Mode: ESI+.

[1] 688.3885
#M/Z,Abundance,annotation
70.0660,149,C4H8N+
72.0816,150,C4H10N+
74.0609,118,C3H8NO+
86.0971,999,C5H12N+
102.0556,106,C4H8NO2+
116.0711,56,C5H10NO2+
120.0812,54,C8H10N+
129.1027,44,C6H13N2O+
132.1023,62,C6H14NO2+
143.1183,167,C7H15N2O+
159.0770,179,C6H11N2O3+
171.1133,150,C8H15N2O2+
177.0551,46,C10H9O3+
183.1134,91,C9H15N2O2+
189.1240,168,C8H17N2O3+
201.1241,329,C9H17N2O3+
211.1085,84,C10H15N2O3+
213.1237,70,C10H17N2O3+
215.1397,52,C10H19N2O3+
227.1395,45,C11H19N2O3+
228.1348,51,C10H18N3O3+
229.1189,152,C10H17N2O4+
229.1543,48,
243.1346,47,C11H19N2O4+
244.0924,64,
268.1298,52,C12H18N3O4+
269.1869,84,C14H25N2O3+
272.1607,107,
294.1457,184,C14H20N3O4+
297.1826,66,
312.1563,103,C14H22N3O5+
323.1726,46,
351.1673,132,
369.1778,143,
387.1884,44,
401.2050,47,
Result: Composition C30H54N7O11+; not identified further. This ion alone may not settle the call. Confidence 0.91. Retention time: 9.6 min.

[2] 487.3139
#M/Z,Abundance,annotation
70.0660,46,C4H8N+
72.0816,28,
84.0450,21,
84.0815,38,
86.0971,999,C5H12N+
87.1003,22,
102.0556,20,
114.0667,41,C4H8N3O+
116.0711,36,
118.0690,24,
129.0662,21,
132.1022,83,C6H14NO2+
143.1182,25,
157.1339,25,
171.1132,57,C8H15N2O2+
197.1290,181,C10H17N2O2+
199.1810,241,C11H23N2O+
201.1239,24,
215.1395,94,C10H19N2O3+
225.1237,22,
227.1757,92,C12H23N2O2+
231.1529,33,
242.1505,61,C11H20N3O3+
243.1340,293,C11H19N2O4+
245.1864,97,C12H25N2O3+
259.1482,23,
Result: Composition C23H43N4O7+; not identified further. Confidence 0.97. Retention time: 9.6 min.

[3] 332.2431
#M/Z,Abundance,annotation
60.0817,122,C3H10N+
69.0708,21,
84.0816,43,C5H10N+
85.0291,999,C4H5O2+
86.0971,46,C5H12N+
97.0654,21,
116.0711,20,
120.0813,22,
135.1172,81,C10H15+
144.1023,33,
146.0452,77,C5H8NO4+
153.1277,124,C10H17O+
170.0605,29,
171.1385,22,
173.1290,81,
255.1597,123,C14H23O4+
332.2438,248,C17H34NO5+ precursor
Result: Fragments are those of a acylcarnitine. Mass fits CAR 10:0;O, C17H33NO5, as [M+H]+. Retention time: 9.6 min.

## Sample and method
Species: Mus musculus
MS platform: Q-Exactive
Preparation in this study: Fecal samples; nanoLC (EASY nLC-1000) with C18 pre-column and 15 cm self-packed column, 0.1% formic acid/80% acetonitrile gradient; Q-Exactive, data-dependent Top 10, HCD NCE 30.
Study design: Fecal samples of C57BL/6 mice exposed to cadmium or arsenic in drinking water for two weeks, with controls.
Strain: C57BL/6
Method: nanoLC Q-Exactive positive DDA
Material: feces
Time: 2 weeks exposure
Medium: drinking water
Title: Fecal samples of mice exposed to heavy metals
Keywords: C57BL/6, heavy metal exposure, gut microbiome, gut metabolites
